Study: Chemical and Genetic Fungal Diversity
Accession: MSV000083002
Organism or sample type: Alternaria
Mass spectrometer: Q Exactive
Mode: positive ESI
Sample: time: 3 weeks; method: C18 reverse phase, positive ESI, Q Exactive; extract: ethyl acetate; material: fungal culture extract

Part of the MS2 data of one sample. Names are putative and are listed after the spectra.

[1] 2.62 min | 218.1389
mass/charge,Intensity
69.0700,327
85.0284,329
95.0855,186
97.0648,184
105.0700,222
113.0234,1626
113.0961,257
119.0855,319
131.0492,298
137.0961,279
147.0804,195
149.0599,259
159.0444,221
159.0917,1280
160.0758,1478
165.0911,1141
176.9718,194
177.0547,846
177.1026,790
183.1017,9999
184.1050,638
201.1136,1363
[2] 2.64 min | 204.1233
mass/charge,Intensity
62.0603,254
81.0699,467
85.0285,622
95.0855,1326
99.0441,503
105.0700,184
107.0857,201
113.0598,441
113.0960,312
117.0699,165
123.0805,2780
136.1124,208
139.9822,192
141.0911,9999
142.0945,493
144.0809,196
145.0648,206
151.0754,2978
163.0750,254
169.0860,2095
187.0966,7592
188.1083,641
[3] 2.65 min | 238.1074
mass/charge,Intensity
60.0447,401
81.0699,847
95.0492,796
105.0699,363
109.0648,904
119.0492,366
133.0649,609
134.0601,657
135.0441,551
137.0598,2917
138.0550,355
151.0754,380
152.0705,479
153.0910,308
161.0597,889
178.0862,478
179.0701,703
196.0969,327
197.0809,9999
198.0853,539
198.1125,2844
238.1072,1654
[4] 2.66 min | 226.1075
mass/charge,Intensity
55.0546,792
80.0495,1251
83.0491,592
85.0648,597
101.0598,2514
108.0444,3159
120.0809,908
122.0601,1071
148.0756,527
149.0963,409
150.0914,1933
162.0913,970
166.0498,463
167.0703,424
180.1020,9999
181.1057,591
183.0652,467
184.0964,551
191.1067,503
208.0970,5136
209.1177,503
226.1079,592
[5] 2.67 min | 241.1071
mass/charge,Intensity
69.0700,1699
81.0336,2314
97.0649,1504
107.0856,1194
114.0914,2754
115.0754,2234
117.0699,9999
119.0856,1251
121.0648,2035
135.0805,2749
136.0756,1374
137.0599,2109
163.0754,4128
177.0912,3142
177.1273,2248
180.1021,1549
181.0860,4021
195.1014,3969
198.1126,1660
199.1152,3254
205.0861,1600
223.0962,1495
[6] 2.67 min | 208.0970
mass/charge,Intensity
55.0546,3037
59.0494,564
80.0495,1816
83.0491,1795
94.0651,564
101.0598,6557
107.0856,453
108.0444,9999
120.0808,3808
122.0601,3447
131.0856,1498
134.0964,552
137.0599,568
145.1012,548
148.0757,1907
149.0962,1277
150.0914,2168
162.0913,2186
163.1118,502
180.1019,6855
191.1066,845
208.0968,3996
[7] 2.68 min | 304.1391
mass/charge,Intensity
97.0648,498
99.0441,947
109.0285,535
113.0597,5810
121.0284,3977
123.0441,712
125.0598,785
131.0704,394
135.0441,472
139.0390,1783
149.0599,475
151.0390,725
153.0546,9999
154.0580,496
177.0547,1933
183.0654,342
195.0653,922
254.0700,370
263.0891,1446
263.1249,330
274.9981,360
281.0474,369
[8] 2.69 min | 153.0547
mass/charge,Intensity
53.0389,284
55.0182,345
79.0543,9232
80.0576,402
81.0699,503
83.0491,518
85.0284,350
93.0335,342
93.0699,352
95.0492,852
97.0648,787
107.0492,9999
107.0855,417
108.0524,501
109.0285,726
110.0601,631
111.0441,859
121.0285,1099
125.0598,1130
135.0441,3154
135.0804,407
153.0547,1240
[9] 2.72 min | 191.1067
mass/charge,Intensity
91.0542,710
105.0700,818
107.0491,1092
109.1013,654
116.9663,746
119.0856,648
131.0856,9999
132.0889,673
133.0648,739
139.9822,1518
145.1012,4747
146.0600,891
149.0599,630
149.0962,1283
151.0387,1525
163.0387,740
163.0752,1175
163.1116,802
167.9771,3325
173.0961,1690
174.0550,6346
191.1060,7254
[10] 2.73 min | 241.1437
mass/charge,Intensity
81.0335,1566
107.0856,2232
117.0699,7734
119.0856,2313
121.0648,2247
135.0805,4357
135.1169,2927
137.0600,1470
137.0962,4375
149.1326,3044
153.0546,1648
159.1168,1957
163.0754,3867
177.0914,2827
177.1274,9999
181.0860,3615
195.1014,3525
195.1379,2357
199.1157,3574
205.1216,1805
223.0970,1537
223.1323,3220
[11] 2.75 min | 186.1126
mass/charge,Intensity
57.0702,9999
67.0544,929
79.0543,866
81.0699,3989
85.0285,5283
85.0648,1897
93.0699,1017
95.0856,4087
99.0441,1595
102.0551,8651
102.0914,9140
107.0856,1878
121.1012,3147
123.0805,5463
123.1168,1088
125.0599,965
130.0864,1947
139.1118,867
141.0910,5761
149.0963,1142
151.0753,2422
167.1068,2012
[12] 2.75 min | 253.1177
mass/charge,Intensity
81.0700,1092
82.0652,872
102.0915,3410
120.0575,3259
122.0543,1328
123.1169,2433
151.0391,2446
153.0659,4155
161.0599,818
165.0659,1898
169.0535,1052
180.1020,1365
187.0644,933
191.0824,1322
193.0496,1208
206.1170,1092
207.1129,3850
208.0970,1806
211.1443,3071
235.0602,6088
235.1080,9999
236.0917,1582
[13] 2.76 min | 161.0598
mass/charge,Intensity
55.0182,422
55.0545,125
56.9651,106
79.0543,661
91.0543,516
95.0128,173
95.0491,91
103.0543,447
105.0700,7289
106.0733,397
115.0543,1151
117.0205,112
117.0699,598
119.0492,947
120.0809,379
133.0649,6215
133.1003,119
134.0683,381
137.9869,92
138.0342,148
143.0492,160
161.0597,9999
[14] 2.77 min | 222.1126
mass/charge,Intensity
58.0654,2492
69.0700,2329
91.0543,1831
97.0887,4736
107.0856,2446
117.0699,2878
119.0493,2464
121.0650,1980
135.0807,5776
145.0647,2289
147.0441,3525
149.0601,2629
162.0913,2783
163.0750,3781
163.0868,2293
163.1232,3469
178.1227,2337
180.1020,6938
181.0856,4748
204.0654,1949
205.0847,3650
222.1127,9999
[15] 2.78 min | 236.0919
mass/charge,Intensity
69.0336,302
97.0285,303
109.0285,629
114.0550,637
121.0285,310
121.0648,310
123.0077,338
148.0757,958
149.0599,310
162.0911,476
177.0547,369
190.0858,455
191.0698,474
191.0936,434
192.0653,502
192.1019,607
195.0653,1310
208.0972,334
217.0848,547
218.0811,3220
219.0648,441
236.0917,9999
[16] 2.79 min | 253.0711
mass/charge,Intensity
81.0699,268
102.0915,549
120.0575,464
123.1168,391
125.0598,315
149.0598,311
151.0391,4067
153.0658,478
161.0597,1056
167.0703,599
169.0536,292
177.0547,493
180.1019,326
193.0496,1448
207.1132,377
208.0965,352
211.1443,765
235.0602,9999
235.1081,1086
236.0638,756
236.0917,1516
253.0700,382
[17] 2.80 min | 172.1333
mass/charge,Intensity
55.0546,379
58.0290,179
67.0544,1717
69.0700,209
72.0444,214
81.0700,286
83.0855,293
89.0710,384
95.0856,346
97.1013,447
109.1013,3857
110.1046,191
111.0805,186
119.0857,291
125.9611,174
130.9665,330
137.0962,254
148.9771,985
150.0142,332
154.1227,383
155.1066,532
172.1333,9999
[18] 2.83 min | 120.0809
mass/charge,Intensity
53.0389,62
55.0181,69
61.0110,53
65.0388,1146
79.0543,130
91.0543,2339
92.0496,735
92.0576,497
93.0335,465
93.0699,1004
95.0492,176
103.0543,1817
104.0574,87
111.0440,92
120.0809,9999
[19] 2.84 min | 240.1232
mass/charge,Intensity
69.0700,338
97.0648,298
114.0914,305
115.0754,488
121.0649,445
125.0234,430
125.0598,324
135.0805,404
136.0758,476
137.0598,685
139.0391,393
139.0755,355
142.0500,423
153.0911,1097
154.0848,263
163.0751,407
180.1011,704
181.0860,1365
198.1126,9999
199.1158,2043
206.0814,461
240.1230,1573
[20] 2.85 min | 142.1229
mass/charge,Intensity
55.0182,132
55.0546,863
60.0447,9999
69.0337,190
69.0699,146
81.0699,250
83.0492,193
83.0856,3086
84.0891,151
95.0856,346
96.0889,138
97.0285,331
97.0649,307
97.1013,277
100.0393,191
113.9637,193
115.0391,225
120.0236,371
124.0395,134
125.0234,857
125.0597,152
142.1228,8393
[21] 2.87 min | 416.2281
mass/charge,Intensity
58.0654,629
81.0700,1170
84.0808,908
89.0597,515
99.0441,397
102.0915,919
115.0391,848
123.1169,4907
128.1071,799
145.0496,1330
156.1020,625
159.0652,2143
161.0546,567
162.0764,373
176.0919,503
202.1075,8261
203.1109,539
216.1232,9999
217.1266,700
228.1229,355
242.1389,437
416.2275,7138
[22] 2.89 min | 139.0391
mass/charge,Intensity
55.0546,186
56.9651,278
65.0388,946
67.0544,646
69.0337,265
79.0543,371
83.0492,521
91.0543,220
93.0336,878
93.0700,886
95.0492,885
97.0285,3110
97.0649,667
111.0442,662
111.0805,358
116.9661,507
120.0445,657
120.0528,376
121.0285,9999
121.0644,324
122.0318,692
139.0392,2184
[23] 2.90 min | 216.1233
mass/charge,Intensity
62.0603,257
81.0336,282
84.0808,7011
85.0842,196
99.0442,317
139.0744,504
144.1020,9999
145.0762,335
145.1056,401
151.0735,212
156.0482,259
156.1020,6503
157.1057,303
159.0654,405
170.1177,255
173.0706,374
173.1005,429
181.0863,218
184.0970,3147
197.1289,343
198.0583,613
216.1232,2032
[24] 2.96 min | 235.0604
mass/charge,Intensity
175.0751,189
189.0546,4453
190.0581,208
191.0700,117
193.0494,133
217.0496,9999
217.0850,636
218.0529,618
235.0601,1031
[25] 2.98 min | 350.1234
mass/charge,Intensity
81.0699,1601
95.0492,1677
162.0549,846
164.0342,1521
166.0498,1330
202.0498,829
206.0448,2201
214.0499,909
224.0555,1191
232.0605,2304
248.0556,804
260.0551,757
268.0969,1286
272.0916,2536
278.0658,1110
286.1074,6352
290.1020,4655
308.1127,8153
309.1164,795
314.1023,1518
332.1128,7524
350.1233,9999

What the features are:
1 (218.1389): C10H20NO4+; most likely C10H16O4 as [M+NH4]+. No structure assigned.
Peak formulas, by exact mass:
  m/z 113.0234 C5H5O3+
  m/z 165.0911 C10H13O2+ loss of 2 H2O + NH3
  m/z 183.1017 C10H15O3+ loss of H2O + NH3
2 (204.1233): Composition C9H18NO4+; not identified further.
Peak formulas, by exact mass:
  m/z 81.0699 C6H9+
  m/z 85.0285 C4H5O2+
  m/z 95.0855 C7H11+
  m/z 99.0441 C5H7O2+
  m/z 113.0598 C6H9O2+ loss of C3H9NO2
  m/z 123.0805 C8H11O+ loss of CH7NO3
  m/z 141.0911 C8H13O2+ loss of CH5NO2
  m/z 151.0754 C9H11O2+ loss of 2 H2O + NH3
  m/z 169.0860 C9H13O3+ loss of H2O + NH3
  m/z 187.0966 C9H15O4+ loss of NH3
3 (238.1074): Composition C12H16NO4+; not identified further. Estimated probability 0.98.
Peak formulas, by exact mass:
  m/z 60.0447 C2H6NO+
  m/z 81.0699 C6H9+
  m/z 95.0492 C6H7O+
  m/z 109.0648 C7H9O+
  m/z 133.0649 C9H9O+
  m/z 134.0601 C8H8NO+
  m/z 135.0441 C8H7O2+
  m/z 137.0598 C8H9O2+
  m/z 152.0705 C8H10NO2+ loss of C4H6O2
  m/z 161.0597 C10H9O2+ loss of C2H7NO2
  m/z 178.0862 C10H12NO2+ loss of C2H4O2
  m/z 179.0701 C10H11O3+ loss of C2H5NO
  m/z 197.0809 C10H13O4+ loss of C2H3N
  m/z 238.1072 precursor
4 (226.1075): C11H16NO4+; most likely C11H15NO4 as [M+H]+. No structure assigned. Estimated probability 1.00.
Possible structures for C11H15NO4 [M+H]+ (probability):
  0.11 5-[2-formyl-5-(hydroxymethyl)pyrrol-1-yl]pentanoic acid, O=Cc1ccc(CO)n1CCCCC(=O)O (in silico)
  0.89 none of these
Peak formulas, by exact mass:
  m/z 55.0546 C4H7+
  m/z 80.0495 C5H6N+
  m/z 83.0491 C5H7O+
  m/z 85.0648 C5H9O+
  m/z 101.0598 C5H9O2+
  m/z 108.0444 C6H6NO+
  m/z 120.0809 C8H10N+
  m/z 122.0601 C7H8NO+
  m/z 148.0756 C9H10NO+ loss of C2H6O3
  m/z 149.0963 C10H13O+ loss of CH3NO3
  m/z 150.0914 C9H12NO+ loss of C2H4O3
  m/z 162.0913 C10H12NO+ loss of CH2O2 + H2O
  m/z 166.0498 C8H8NO3+ loss of C3H8O
  m/z 167.0703 C9H11O3+ loss of C2H5NO
  m/z 180.1020 C10H14NO2+ loss of CH2O2
  m/z 183.0652 C9H11O4+ loss of C2H5N
  m/z 184.0964 C9H14NO3+ loss of C2H2O
  m/z 208.0970 C11H14NO3+ loss of H2O
  m/z 226.1079 precursor
5 (241.1071): C12H17O5+; most likely C12H16O5 as [M+H]+. No structure assigned. Estimated probability 0.86.
Peak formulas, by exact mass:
  m/z 69.0700 C5H9+
  m/z 81.0336 C5H5O+
  m/z 97.0649 C6H9O+
  m/z 107.0856 C8H11+
  m/z 115.0754 C6H11O2+
  m/z 117.0699 C9H9+
  m/z 119.0856 C9H11+
  m/z 121.0648 C8H9O+
  m/z 135.0805 C9H11O+
  m/z 137.0599 C8H9O2+
  m/z 163.0754 C10H11O2+ loss of C2H6O3
  m/z 177.0912 C11H13O2+ loss of CH2O2 + H2O
  m/z 181.0860 C10H13O3+ loss of C2H4O2
  m/z 195.1014 C11H15O3+ loss of CH2O2
  m/z 205.0861 C12H13O3+ loss of 2 H2O
  m/z 223.0962 C12H15O4+ loss of H2O
6 (208.0970): Composition C11H14NO3+; not identified further.
Peak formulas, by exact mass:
  m/z 55.0546 C4H7+
  m/z 59.0494 C3H7O+
  m/z 80.0495 C5H6N+
  m/z 83.0491 C5H7O+
  m/z 94.0651 C6H8N+
  m/z 101.0598 C5H9O2+
  m/z 107.0856 C8H11+
  m/z 108.0444 C6H6NO+
  m/z 120.0808 C8H10N+ loss of C3H4O3
  m/z 122.0601 C7H8NO+ loss of C4H6O2
  m/z 131.0856 C10H11+ loss of CH3NO3
  m/z 134.0964 C9H12N+ loss of C2H2O3
  m/z 137.0599 C8H9O2+ loss of C3H5NO
  m/z 148.0757 C9H10NO+ loss of C2H4O2
  m/z 149.0962 C10H13O+ loss of CHNO2
  m/z 150.0914 C9H12NO+ loss of C2H2O2
  m/z 162.0913 C10H12NO+ loss of CH2O2
  m/z 180.1019 C10H14NO2+ loss of CO
  m/z 208.0968 precursor
7 (304.1391): C13H22NO7+; most likely C13H18O7 as [M+NH4]+. No structure assigned.
Peak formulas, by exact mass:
  m/z 97.0648 C6H9O+
  m/z 99.0441 C5H7O2+
  m/z 109.0285 C6H5O2+
  m/z 113.0597 C6H9O2+
  m/z 121.0284 C7H5O2+
  m/z 123.0441 C7H7O2+
  m/z 125.0598 C7H9O2+
  m/z 135.0441 C8H7O2+
  m/z 139.0390 C7H7O3+
  m/z 149.0599 C9H9O2+
  m/z 151.0390 C8H7O3+
  m/z 153.0546 C8H9O3+
  m/z 177.0547 C10H9O3+
  m/z 195.0653 C10H11O4+
8 (153.0547): Composition C8H9O3+; not identified further.
Peak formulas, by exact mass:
  m/z 79.0543 C6H7+ loss of C2H2O3
  m/z 81.0699 C6H9+ loss of C2O3
  m/z 83.0491 C5H7O+ loss of C3H2O2
  m/z 95.0492 C6H7O+ loss of C2H2O2
  m/z 97.0648 C6H9O+ loss of C2O2
  m/z 107.0492 C7H7O+ loss of CH2O2
  m/z 109.0285 C6H5O2+ loss of C2H4O
  m/z 111.0441 C6H7O2+ loss of C2H2O
  m/z 121.0285 C7H5O2+ loss of CH4O
  m/z 125.0598 C7H9O2+ loss of CO
  m/z 135.0441 C8H7O2+ loss of H2O
  m/z 153.0547 precursor
9 (191.1067): Composition C12H15O2+; not identified further. Estimated probability 1.00.
Peak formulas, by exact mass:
  m/z 91.0542 C7H7+
  m/z 105.0700 C8H9+ loss of C4H6O2
  m/z 107.0491 C7H7O+ loss of C5H8O
  m/z 109.1013 C8H13+ loss of C4H2O2
  m/z 119.0856 C9H11+ loss of C3H4O2
  m/z 131.0856 C10H11+ loss of C2H4O2
  m/z 133.0648 C9H9O+ loss of C3H6O
  m/z 145.1012 C11H13+ loss of CH2O2
  m/z 149.0599 C9H9O2+ loss of C3H6
  m/z 149.0962 C10H13O+ loss of C2H2O
  m/z 163.0752 C10H11O2+ loss of C2H4
  m/z 163.1116 C11H15O+ loss of CO
  m/z 173.0961 C12H13O+ loss of H2O
  m/z 191.1060 precursor
10 (241.1437): C13H21O4+; most likely C13H20O4 as [M+H]+. No structure assigned.
Peak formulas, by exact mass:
  m/z 81.0335 C5H5O+
  m/z 107.0856 C8H11+
  m/z 117.0699 C9H9+
  m/z 119.0856 C9H11+
  m/z 121.0648 C8H9O+
  m/z 135.0805 C9H11O+
  m/z 135.1169 C10H15+
  m/z 137.0600 C8H9O2+
  m/z 137.0962 C9H13O+
  m/z 149.1326 C11H17+ loss of C2H4O4
  m/z 153.0546 C8H9O3+ loss of C5H12O
  m/z 159.1168 C12H15+ loss of CH6O4
  m/z 163.0754 C10H11O2+ loss of C3H10O2
  m/z 177.0914 C11H13O2+ loss of C2H8O2
  m/z 177.1274 C12H17O+ loss of CH2O2 + H2O
  m/z 181.0860 C10H13O3+ loss of C3H8O
  m/z 195.1014 C11H15O3+ loss of C2H6O
  m/z 195.1379 C12H19O2+ loss of CH2O2
  m/z 205.1216 C13H17O2+ loss of 2 H2O
  m/z 223.1323 C13H19O3+ loss of H2O
11 (186.1126): Composition C9H16NO3+; not identified further.
Peak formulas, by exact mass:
  m/z 57.0702 C4H9+
  m/z 67.0544 C5H7+
  m/z 79.0543 C6H7+
  m/z 81.0699 C6H9+
  m/z 85.0285 C4H5O2+
  m/z 85.0648 C5H9O+
  m/z 93.0699 C7H9+ loss of C2H7NO3
  m/z 95.0856 C7H11+ loss of C2H5NO3
  m/z 99.0441 C5H7O2+ loss of C4H9NO
  m/z 107.0856 C8H11+ loss of CH5NO3
  m/z 123.0805 C8H11O+ loss of CH5NO2
  m/z 125.0599 C7H9O2+ loss of C2H7NO
  m/z 141.0910 C8H13O2+ loss of CH3NO
  m/z 151.0753 C9H11O2+ loss of H2O + NH3
12 (253.1177): Composition C12H17N2O4+; not identified further.
Peak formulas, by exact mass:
  m/z 81.0700 C6H9+
  m/z 82.0652 C5H8N+
  m/z 102.0915 C5H12NO+
  m/z 120.0575 C8H8O+•
  m/z 123.1169 C9H15+
  m/z 151.0391 C8H7O3+
  m/z 153.0659 C7H9N2O2+
  m/z 161.0599 C10H9O2+ loss of C2H8N2O2
  m/z 165.0659 C8H9N2O2+ loss of C4H8O2
  m/z 180.1020 C10H14NO2+ loss of C2H3NO2
  m/z 191.0824 C10H11N2O2+ loss of C2H6O2
  m/z 193.0496 C10H9O4+ loss of C2H8N2
  m/z 207.1129 C11H15N2O2+ loss of CH2O2
  m/z 208.0970 C11H14NO3+ loss of CH3NO
  m/z 235.1080 C12H15N2O3+ loss of H2O
  m/z 236.0917 C12H14NO4+ loss of NH3
13 (161.0598): Composition C10H9O2+; not identified further. Estimated probability 1.00.
Possible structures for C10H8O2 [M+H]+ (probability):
  0.09 Viburtinal, Cc1cocc2c(C=O)ccc1-2
  0.04 3-methyl-1-benzofuran-7-carbaldehyde, Cc1coc2c(C=O)cccc12
  0.87 none of these
Peak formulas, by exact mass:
  m/z 55.0182 C3H3O+
  m/z 79.0543 C6H7+ loss of C4H2O2
  m/z 91.0543 C7H7+ loss of C3H2O2
  m/z 103.0543 C8H7+ loss of C2H2O2
  m/z 105.0700 C8H9+ loss of C2O2
  m/z 115.0543 C9H7+ loss of CH2O2
  m/z 117.0699 C9H9+ loss of CO2
  m/z 119.0492 C8H7O+ loss of C2H2O
  m/z 133.0649 C9H9O+ loss of CO
  m/z 161.0597 precursor
14 (222.1126): Composition C12H16NO3+; not identified further. Estimated probability 0.98.
Peak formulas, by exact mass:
  m/z 58.0654 C3H8N+
  m/z 69.0700 C5H9+
  m/z 91.0543 C7H7+
  m/z 107.0856 C8H11+
  m/z 117.0699 C9H9+
  m/z 119.0493 C8H7O+
  m/z 121.0650 C8H9O+
  m/z 135.0807 C9H11O+ loss of C3H5NO2
  m/z 145.0647 C10H9O+ loss of C2H7NO2
  m/z 147.0441 C9H7O2+ loss of C3H9NO
  m/z 149.0601 C9H9O2+ loss of C3H7NO
  m/z 162.0913 C10H12NO+ loss of C2H4O2
  m/z 163.0750 C10H11O2+ loss of C2H5NO
  m/z 178.1227 C11H16NO+ loss of CO2
  m/z 180.1020 C10H14NO2+ loss of C2H2O
  m/z 181.0856 C10H13O3+ loss of C2H3N
  m/z 222.1127 precursor
15 (236.0919): Composition C12H14NO4+; not identified further.
Peak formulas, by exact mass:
  m/z 69.0336 C4H5O+
  m/z 97.0285 C5H5O2+
  m/z 109.0285 C6H5O2+
  m/z 114.0550 C5H8NO2+
  m/z 121.0285 C7H5O2+
  m/z 121.0648 C8H9O+
  m/z 148.0757 C9H10NO+ loss of C3H4O3
  m/z 149.0599 C9H9O2+ loss of C3H5NO2
  m/z 162.0911 C10H12NO+ loss of C2H2O3
  m/z 177.0547 C10H9O3+ loss of C2H5NO
  m/z 190.0858 C11H12NO2+ loss of CH2O2
  m/z 191.0698 C11H11O3+ loss of CH3NO
  m/z 191.0936 C11H13NO2+•
  m/z 192.0653 C10H10NO3+ loss of C2H4O
  m/z 192.1019 C11H14NO2+ loss of CO2
  m/z 195.0653 C10H11O4+ loss of C2H3N
  m/z 208.0972 C11H14NO3+ loss of CO
  m/z 218.0811 C12H12NO3+ loss of H2O
  m/z 219.0648 C12H11O4+ loss of NH3
  m/z 236.0917 precursor
16 (253.0711): C12H13O6+; most likely C12H12O6 as [M+H]+. No structure assigned. Estimated probability 0.94.
Peak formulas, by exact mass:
  m/z 151.0391 C8H7O3+
  m/z 161.0597 C10H9O2+ loss of C2H4O4
  m/z 167.0703 C9H11O3+ loss of C3H2O3
  m/z 177.0547 C10H9O3+ loss of C2H4O3
  m/z 193.0496 C10H9O4+ loss of C2H4O2
  m/z 235.0602 C12H11O5+ loss of H2O
  m/z 253.0700 precursor
17 (172.1333): C9H18NO2+; most likely C9H14O2 as [M+NH4]+. No structure assigned. Estimated probability 0.92.
Peak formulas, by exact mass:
  m/z 55.0546 C4H7+
  m/z 67.0544 C5H7+
  m/z 69.0700 C5H9+
  m/z 81.0700 C6H9+ loss of C3H9NO2
  m/z 83.0855 C6H11+ loss of C3H7NO2
  m/z 95.0856 C7H11+ loss of C2H7NO2
  m/z 97.1013 C7H13+ loss of C2H5NO2
  m/z 109.1013 C8H13+ loss of CH5NO2
  m/z 111.0805 C7H11O+ loss of C2H7NO
  m/z 119.0857 C9H11+ loss of 2 H2O + NH3
  m/z 137.0962 C9H13O+ loss of H2O + NH3
  m/z 154.1227 C9H16NO+ loss of H2O
  m/z 155.1066 C9H15O2+ loss of NH3
  m/z 172.1333 precursor
18 (120.0809): Composition C8H10N+; not identified further. May be an in-source fragment.
Peak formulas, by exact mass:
  m/z 65.0388 C5H5+ loss of C3H5N
  m/z 79.0543 C6H7+ loss of C2H3N
  m/z 91.0543 C7H7+ loss of CH3N
  m/z 92.0496 C6H6N+ loss of C2H4
  m/z 93.0699 C7H9+ loss of HCN
  m/z 103.0543 C8H7+ loss of NH3
  m/z 120.0809 precursor
19 (240.1232): Composition C12H18NO4+; not identified further. Estimated probability 0.99.
Peak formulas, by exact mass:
  m/z 115.0754 C6H11O2+
  m/z 121.0649 C8H9O+
  m/z 125.0234 C6H5O3+
  m/z 135.0805 C9H11O+
  m/z 136.0758 C8H10NO+
  m/z 137.0598 C8H9O2+
  m/z 142.0500 C6H8NO3+ loss of C6H10O
  m/z 153.0911 C9H13O2+ loss of C3H5NO2
  m/z 163.0751 C10H11O2+ loss of C2H7NO2
  m/z 180.1011 C10H14NO2+ loss of C2H4O2
  m/z 181.0860 C10H13O3+ loss of C2H5NO
  m/z 198.1126 C10H16NO3+ loss of C2H2O
  m/z 206.0814 C11H12NO3+ loss of CH6O
  m/z 240.1230 precursor
20 (142.1229): C8H16NO+; most likely C8H15NO as [M+H]+. No structure assigned. Estimated probability 0.93.
Possible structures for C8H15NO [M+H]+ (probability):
  0.47 N-Cyclohexylacetamide, CC(=O)NC1CCCCC1
  0.53 none of these
Peak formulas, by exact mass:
  m/z 55.0546 C4H7+ loss of C4H9NO
  m/z 60.0447 C2H6NO+ loss of C6H10
  m/z 83.0856 C6H11+ loss of C2H5NO
  m/z 142.1228 precursor
21 (416.2281): C20H34NO8+; most likely C20H33NO8 as [M+H]+. No structure assigned. Estimated probability 0.94.
Peak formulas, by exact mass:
  m/z 58.0654 C3H8N+
  m/z 81.0700 C6H9+
  m/z 84.0808 C5H10N+
  m/z 89.0597 C4H9O2+
  m/z 102.0915 C5H12NO+
  m/z 115.0391 C5H7O3+
  m/z 123.1169 C9H15+
  m/z 128.1071 C7H14NO+
  m/z 145.0496 C6H9O4+
  m/z 156.1020 C8H14NO2+
  m/z 159.0652 C7H11O4+
  m/z 176.0919 C7H14NO4+
  m/z 202.1075 C9H16NO4+
  m/z 216.1232 C10H18NO4+
  m/z 242.1389 C12H20NO4+
  m/z 416.2275 precursor
22 (139.0391): Composition C7H7O3+; not identified further. Estimated probability 1.00.
Peak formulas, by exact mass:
  m/z 65.0388 C5H5+ loss of C2H2O3
  m/z 67.0544 C5H7+ loss of C2O3
  m/z 83.0492 C5H7O+ loss of C2O2
  m/z 93.0336 C6H5O+ loss of CH2O2
  m/z 95.0492 C6H7O+ loss of CO2
  m/z 97.0285 C5H5O2+ loss of C2H2O
  m/z 111.0442 C6H7O2+ loss of CO
  m/z 121.0285 C7H5O2+ loss of H2O
  m/z 139.0392 precursor
23 (216.1233): Composition C10H18NO4+; not identified further. Class: Carboxylic acids and derivatives. Co-elutes with 21, which gives this ion as a fragment: possibly formed in the source.
Peak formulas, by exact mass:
  m/z 84.0808 C5H10N+
  m/z 144.1020 C7H14NO2+ loss of C3H4O2
  m/z 156.1020 C8H14NO2+ loss of C2H4O2
  m/z 159.0654 C7H11O4+ loss of C3H7N
  m/z 184.0970 C9H14NO3+ loss of CH4O
  m/z 216.1232 precursor
24 (235.0604): C12H11O5+; most likely C12H10O5 as [M+H]+. No structure assigned. Estimated probability 0.94.
Possible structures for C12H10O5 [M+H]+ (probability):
  0.12 Cc1cc(=O)c2c(CC(=O)O)cc(O)cc2o1
  0.08 Anhydrobrazilic Acid, COc1ccc2c(=O)c(CC(=O)O)coc2c1
  0.04 6-acetyl-5,7-dihydroxy-2-methylchromen-4-one, CC(=O)c1c(O)cc2oc(C)cc(=O)c2c1O
  0.76 none of these
Peak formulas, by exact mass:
  m/z 189.0546 C11H9O3+ loss of CH2O2
  m/z 217.0496 C12H9O4+ loss of H2O
  m/z 235.0601 precursor
25 (350.1234): C17H20NO7+; most likely C17H19NO7 as [M+H]+. No structure assigned. Estimated probability 0.95.
Peak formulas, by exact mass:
  m/z 81.0699 C6H9+
  m/z 95.0492 C6H7O+
  m/z 162.0549 C9H8NO2+
  m/z 164.0342 C8H6NO3+
  m/z 166.0498 C8H8NO3+
  m/z 202.0498 C11H8NO3+
  m/z 206.0448 C10H8NO4+
  m/z 214.0499 C12H8NO3+
  m/z 224.0555 C10H10NO5+
  m/z 232.0605 C12H10NO4+
  m/z 248.0556 C12H10NO5+
  m/z 260.0551 C13H10NO5+ loss of C4H10O2
  m/z 268.0969 C16H14NO3+ loss of CH6O4
  m/z 272.0916 C15H14NO4+ loss of C2H6O3
  m/z 278.0658 C13H12NO6+ loss of C4H8O
  m/z 286.1074 C16H16NO4+ loss of CH2O2 + H2O
  m/z 290.1020 C15H16NO5+ loss of C2H4O2
  m/z 308.1127 C15H18NO6+ loss of C2H2O
  m/z 314.1023 C17H16NO5+ loss of 2 H2O
  m/z 332.1128 C17H18NO6+ loss of H2O
  m/z 350.1233 precursor
